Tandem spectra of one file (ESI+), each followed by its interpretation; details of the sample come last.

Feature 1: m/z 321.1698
strong (>30%): 107.0856 [C8H11+] 119.0855 [C9H11+] 123.0805 [C8H11O+] 133.1013 [C10H13+] 137.0962 [C9H13O+] 145.1012 157.1013 [C12H13+] 159.1170 [C12H15+] 171.1170 [C13H15+] 173.0962 [C12H13O+] 173.1326 [C13H17+] 187.1117 [C13H15O+] 197.1325 [C15H17+] 201.0910 [C13H13O2+] 201.1275 [C14H17O+] 215.1431 [C15H19O+] 225.1276 [C16H17O+ (C2H8O4 lost)] 229.1225 [C15H17O2+ (C3H8O3 lost)] 243.1384 [C16H19O2+ (C2H6O3 lost)] 257.1539 [C17H21O2+ (CH2O2 + H2O lost)] 261.1489 [C16H21O3+ (C2H4O2 lost)] 275.1645 [C17H23O3+ (CH2O2 lost)] 285.1489 [C18H21O3+ (2 H2O lost)] 303.1595 [C18H23O4+ (H2O lost)] 321.1703 [C18H25O5+ (precursor)]
medium (5-30%): 135.0805 [C9H11O+] 183.1168 [C14H15+] 215.1075 [C14H15O2+]
-> Composition C18H25O5+; not identified further. Observed at 6.9 min.

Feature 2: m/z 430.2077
strong (>30%): 95.0493 [C6H7O+] 107.0855 [C8H11+] 109.0649 [C7H9O+] 135.0806 [C9H11O+] 153.0910 [C9H13O2+] 163.0757 [C10H11O2+] 177.0912 [C11H13O2+] 257.1174 271.1331 [C17H19O3+] 275.1283 289.1440 [C17H21O4+] 303.1234 [C17H19O5+] 317.1385 [C18H21O5+] 317.1754 [C19H25O4+] 331.1912 335.1494 [C18H23O6+ (C2H9NO3 lost)] 345.1331 [C19H21O6+ (CH11NO3 lost)] 349.1645 [C19H25O6+ (CH7NO3 lost)] 349.2019 353.1596 [C18H25O7+ (C2H7NO2 lost)] 363.1434 [C19H23O7+ (CH9NO2 lost)] 363.1813 367.1754 [C19H27O7+ (CH5NO2 lost)] 377.1588 [C20H25O7+ (2 H2O + NH3 lost)] 377.1971 381.1545 [C19H25O8+ (CH7NO lost)] 395.1699 [C20H27O8+ (H2O + NH3 lost)] 395.2087
-> Likely formula C20H28O9 ([M+NH4]+, ion C20H32NO9+). Observed at 6.9 min.

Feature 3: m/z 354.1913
strong (>30%): 145.0861 291.1595 [C17H23O4+ (CH5NO2 lost)] 319.1543 [C18H23O5+ (H2O + NH3 lost)] 337.1648 [C18H25O6+ (NH3 lost)]
medium (5-30%): 87.0442 [C4H7O2+] 119.0857 [C9H11+] 157.1012 [C12H13+] 159.1169 [C12H15+] 171.1168 [C13H15+] 185.1326 [C14H17+] 213.1275 [C15H17O+] 217.1227 [C14H17O2+] 227.1432 [C16H19O+] 231.1382 [C15H19O2+] 241.1227 [C16H17O2+] 245.1539 [C16H21O2+] 255.1382 [C17H19O2+ (CH9NO4 lost)] 259.1333 [C16H19O3+ (C2H9NO3 lost)] 273.1488 [C17H21O3+ (CH7NO3 lost)] 273.1843 277.1436 [C16H21O4+ (C2H7NO2 lost)] 287.1281 [C17H19O4+ (CH9NO2 lost)] 301.1437 [C18H21O4+ (2 H2O + NH3 lost)] 301.1799 305.1387 [C17H21O5+ (CH7NO lost)] 319.1909 337.1285 354.1917 [C18H28NO6+ (precursor)]
-> Likely formula C18H24O6 ([M+NH4]+, ion C18H28NO6+). Observed at 6.9 min.

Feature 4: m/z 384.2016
strong (>30%): 243.1382 [C16H19O2+] 271.1331 [C17H19O3+] 289.1436 [C17H21O4+ (C2H9NO3 lost)] 303.1592 [C18H23O4+ (CH7NO3 lost)] 307.1541 [C17H23O5+ (C2H7NO2 lost)] 317.1385 [C18H21O5+ (CH9NO2 lost)] 321.1700 [C18H25O5+ (CH5NO2 lost)] 331.1540 [C19H23O5+ (2 H2O + NH3 lost)] 331.1909 335.1492 [C18H23O6+ (CH7NO lost)] 349.1646 [C19H25O6+ (H2O + NH3 lost)] 349.2020 367.1756 [C19H27O7+ (NH3 lost)]
medium (5-30%): 107.0856 [C8H11+] 119.0856 [C9H11+] 133.1012 [C10H13+] 145.1013 159.1170 [C12H15+] 229.1227 257.1538 [C17H21O2+] 261.1488 [C16H21O3+] 275.1279 [C16H19O4+] 275.1642 [C17H23O3+] 285.1488 [C18H21O3+ (CH9NO4 lost)] 303.1955 313.1800 349.1274 367.1372
-> Likely formula C19H26O7 ([M+NH4]+, ion C19H30NO7+). Observed at 7.0 min.

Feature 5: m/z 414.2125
strong (>30%): 273.1487 [C17H21O3+] 301.1438 [C18H21O4+] 315.1594 [C19H23O4+ (CH9NO4 lost)] 319.1544 [C18H23O5+ (C2H9NO3 lost)] 333.1700 [C19H25O5+ (CH7NO3 lost)] 347.1493 [C19H23O6+ (CH9NO2 lost)] 351.1809 [C19H27O6+ (CH5NO2 lost)] 361.1648 [C20H25O6+ (2 H2O + NH3 lost)] 365.1598 [C19H25O7+ (CH7NO lost)] 379.1754 [C20H27O7+ (H2O + NH3 lost)] 397.1862 [C20H29O8+ (NH3 lost)]
medium (5-30%): 107.0856 [C8H11+] 109.0648 [C7H9O+] 119.0856 [C9H11+] 145.1013 231.1380 [C15H19O2+] 241.1230 255.1387 [C17H19O2+] 259.1332 283.1332 [C18H19O3+] 287.1281 [C17H19O4+] 287.1645 [C18H23O3+] 291.1594 [C17H23O4+] 305.1385 [C17H21O5+] 305.1752 [C18H25O4+] 329.1385 [C19H21O5+ (CH11NO3 lost)] 337.1648 [C18H25O6+ (C2H7NO2 lost)] 343.1541 [C20H23O5+ (H9NO3 lost)]
-> Likely formula C20H28O8 ([M+NH4]+, ion C20H32NO8+). Observed at 7.0 min.

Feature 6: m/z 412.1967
strong (>30%): 127.1118 [C8H15O+] 131.0857 [C10H11+] 145.1013 157.1014 [C12H13+] 169.1011 [C13H13+] 171.1170 [C13H15+] 173.0963 [C12H13O+] 175.1119 [C12H15O+] 183.1169 [C14H15+] 185.1326 [C14H17+] 195.1170 [C15H15+] 197.1326 [C15H17+] 201.1275 [C14H17O+] 209.1330 [C16H17+] 213.1277 [C15H17O+] 227.1432 [C16H19O+] 281.1905 299.2013 317.1388 [C18H21O5+ (C2H9NO3 lost)] 331.1544 [C19H23O5+ (CH7NO3 lost)] 349.1653 [C19H25O6+ (CH5NO2 lost)] 359.2228 363.1443 [C19H23O7+ (CH7NO lost)] 377.1598 [C20H25O7+ (H2O + NH3 lost)] 377.1981 395.1703 [C20H27O8+ (NH3 lost)]
medium (5-30%): 143.0857 [C11H11+] 359.1491 [C20H23O6+ (2 H2O + NH3 lost)]
-> Likely formula C20H26O8 ([M+NH4]+, ion C20H30NO8+). Observed at 7.0 min.

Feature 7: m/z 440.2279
strong (>30%): 299.1644 [C19H23O3+] 327.1593 [C20H23O4+] 341.1750 [C21H25O4+ (CH9NO4 lost)] 345.1702 [C20H25O5+ (C2H9NO3 lost)] 359.1857 [C21H27O5+ (CH7NO3 lost)] 373.1651 [C21H25O6+ (CH9NO2 lost)] 377.1591 [C20H25O7+ (C2H9NO lost)] 377.1966 [C21H29O6+ (CH5NO2 lost)] 387.1801 [C22H27O6+ (2 H2O + NH3 lost)] 405.1519 405.1912 [C22H29O7+ (H2O + NH3 lost)] 423.2021 [C22H31O8+ (NH3 lost)]
medium (5-30%): 107.0856 [C8H11+] 109.0648 [C7H9O+] 119.0856 [C9H11+] 133.1012 [C10H13+] 281.1537 [C19H21O2+] 285.1488 313.1432 [C19H21O4+] 313.1801 [C20H25O3+] 331.1538 [C19H23O5+] 345.1328 [C19H21O6+ (C3H13NO2 lost)] 355.1542 [C21H23O5+ (CH11NO3 lost)] 359.1483 [C20H23O6+ (C2H11NO2 lost)] 363.1433 [C19H23O7+ (C3H11NO lost)] 369.1694 [C22H25O5+ (H9NO3 lost)] 391.1758 [C21H27O7+ (CH7NO lost)] 423.1606
-> Likely formula C22H30O8 ([M+NH4]+, ion C22H34NO8+). Observed at 7.0 min.

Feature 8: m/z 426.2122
strong (>30%): 285.1488 [C18H21O3+] 313.1436 [C19H21O4+] 327.1593 [C20H23O4+ (CH9NO4 lost)] 331.1542 [C19H23O5+ (C2H9NO3 lost)] 345.1700 [C20H25O5+ (CH7NO3 lost)] 359.1490 [C20H23O6+ (CH9NO2 lost)] 363.1807 [C20H27O6+ (CH5NO2 lost)] 373.1643 [C21H25O6+ (2 H2O + NH3 lost)] 377.1601 [C20H25O7+ (CH7NO lost)] 391.1753 [C21H27O7+ (H2O + NH3 lost)] 409.1861 [C21H29O8+ (NH3 lost)]
medium (5-30%): 119.0856 [C9H11+] 145.1013 229.1226 [C15H17O2+] 243.1381 [C16H19O2+] 267.1381 [C18H19O2+] 271.1330 299.1281 [C18H19O4+] 299.1644 [C19H23O3+] 303.1592 [C18H23O4+] 313.1802 [C20H25O3+] 317.1384 [C18H21O5+] 317.1753 [C19H25O4+] 341.1384 [C20H21O5+ (CH11NO3 lost)] 345.2072 349.1651 [C19H25O6+ (C2H7NO2 lost)] 373.2024 391.2140
-> Likely formula C21H28O8 ([M+NH4]+, ion C21H32NO8+). Observed at 7.0 min.

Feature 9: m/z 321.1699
strong (>30%): 81.0701 [C6H9+] 95.0856 [C7H11+] 105.0700 [C8H9+] 107.0856 [C8H11+] 109.0649 [C7H9O+] 119.0856 [C9H11+] 133.1013 [C10H13+] 145.1013 157.1013 [C12H13+] 159.1171 [C12H15+] 161.0963 [C11H13O+] 171.1170 [C13H15+] 173.0964 [C12H13O+] 183.1169 [C14H15+] 187.1119 [C13H15O+] 197.1326 [C15H17+] 201.1275 [C14H17O+] 215.1075 [C14H15O2+] 215.1432 [C15H19O+] 225.1276 [C16H17O+ (C2H8O4 lost)] 229.1228 [C15H17O2+ (C3H8O3 lost)] 243.1385 [C16H19O2+ (C2H6O3 lost)] 257.1541 [C17H21O2+ (CH2O2 + H2O lost)] 261.1491 [C16H21O3+ (C2H4O2 lost)] 275.1648 [C17H23O3+ (CH2O2 lost)] 285.1490 [C18H21O3+ (2 H2O lost)] 303.1596 [C18H23O4+ (H2O lost)] 321.1705 [C18H25O5+ (precursor)]
-> Composition C18H25O5+; not identified further. Observed at 7.1 min.

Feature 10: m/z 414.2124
strong (>30%): 83.0493 [C5H7O+] 95.0492 [C6H7O+] 95.0856 [C7H11+] 107.0856 [C8H11+] 109.0649 [C7H9O+] 125.0598 [C7H9O2+] 143.0704 [C7H11O3+] 165.0912 [C10H13O2+] 183.1019 [C10H15O3+] 273.1488 [C17H21O3+] 287.1281 [C17H19O4+] 301.1437 [C18H21O4+] 315.1594 [C19H23O4+ (CH9NO4 lost)] 319.1543 [C18H23O5+ (C2H9NO3 lost)] 329.1384 [C19H21O5+ (CH11NO3 lost)] 333.1700 [C19H25O5+ (CH7NO3 lost)] 347.1492 [C19H23O6+ (CH9NO2 lost)] 351.1810 [C19H27O6+ (CH5NO2 lost)] 361.1646 [C20H25O6+ (2 H2O + NH3 lost)] 365.1599 [C19H25O7+ (CH7NO lost)] 379.1753 [C20H27O7+ (H2O + NH3 lost)] 397.1859 [C20H29O8+ (NH3 lost)]
medium (5-30%): 121.1012 [C9H13+] 123.0805 [C8H11O+] 161.0962 [C11H13O+] 241.1231 255.1382 [C17H19O2+] 259.1332
-> Likely formula C20H28O8 ([M+NH4]+, ion C20H32NO8+). Observed at 7.1 min.

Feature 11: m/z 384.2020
strong (>30%): 271.1334 [C17H19O3+] 289.1440 [C17H21O4+ (C2H9NO3 lost)] 303.1595 [C18H23O4+ (CH7NO3 lost)] 307.1544 [C17H23O5+ (C2H7NO2 lost)] 317.1389 [C18H21O5+ (CH9NO2 lost)] 321.1702 [C18H25O5+ (CH5NO2 lost)] 331.1543 [C19H23O5+ (2 H2O + NH3 lost)] 331.1913 335.1495 [C18H23O6+ (CH7NO lost)] 349.1650 [C19H25O6+ (H2O + NH3 lost)] 349.2023 367.1759 [C19H27O7+ (NH3 lost)]
medium (5-30%): 107.0857 [C8H11+] 119.0856 [C9H11+] 157.1013 [C12H13+] 159.1171 [C12H15+] 171.1169 [C13H15+] 215.1074 229.1227 243.1384 [C16H19O2+] 257.1541 [C17H21O2+] 261.1490 [C16H21O3+] 275.1283 [C16H19O4+] 275.1646 [C17H23O3+] 285.1491 [C18H21O3+ (CH9NO4 lost)] 285.1852 303.1956 367.1375
-> Likely formula C19H26O7 ([M+NH4]+, ion C19H30NO7+). Observed at 7.1 min.

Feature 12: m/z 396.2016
strong (>30%): 301.1441 [C18H21O4+ (C2H9NO3 lost)] 315.1596 [C19H23O4+ (CH7NO3 lost)] 333.1702 [C19H25O5+ (CH5NO2 lost)] 343.1541 [C20H23O5+ (2 H2O + NH3 lost)] 343.1913 361.1651 [C20H25O6+ (H2O + NH3 lost)] 379.1754 [C20H27O7+ (NH3 lost)]
medium (5-30%): 107.0856 [C8H11+] 119.0856 [C9H11+] 135.0806 [C9H11O+] 159.1171 [C12H15+] 161.0963 [C11H13O+] 171.1169 [C13H15+] 213.1276 [C15H17O+] 237.1285 [C17H17O+] 241.1229 255.1384 [C17H19O2+] 269.1540 [C18H21O2+] 273.1489 [C17H21O3+] 279.1390 [C19H19O2+] 283.1332 [C18H19O3+] 287.1646 [C18H23O3+] 297.1489 [C19H21O3+ (CH9NO4 lost)] 319.1546 [C18H23O5+ (C2H7NO2 lost)] 329.1390 [C19H21O5+ (CH9NO2 lost)] 347.1499 [C19H23O6+ (CH7NO lost)] 361.2028 396.2040 [C20H30NO7+ (precursor)]
-> Likely formula C20H26O7 ([M+NH4]+, ion C20H30NO7+). Observed at 7.1 min.

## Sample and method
Source given for the study: environmental samples
Acquired on: Q Exactive
Study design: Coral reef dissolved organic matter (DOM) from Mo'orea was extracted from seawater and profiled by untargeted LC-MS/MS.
Material: seawater DOM (PPL extract)
Method: Q Exactive LC-MS/MS, PPL extract
Setting: coral reef, Mo'orea
Dataset: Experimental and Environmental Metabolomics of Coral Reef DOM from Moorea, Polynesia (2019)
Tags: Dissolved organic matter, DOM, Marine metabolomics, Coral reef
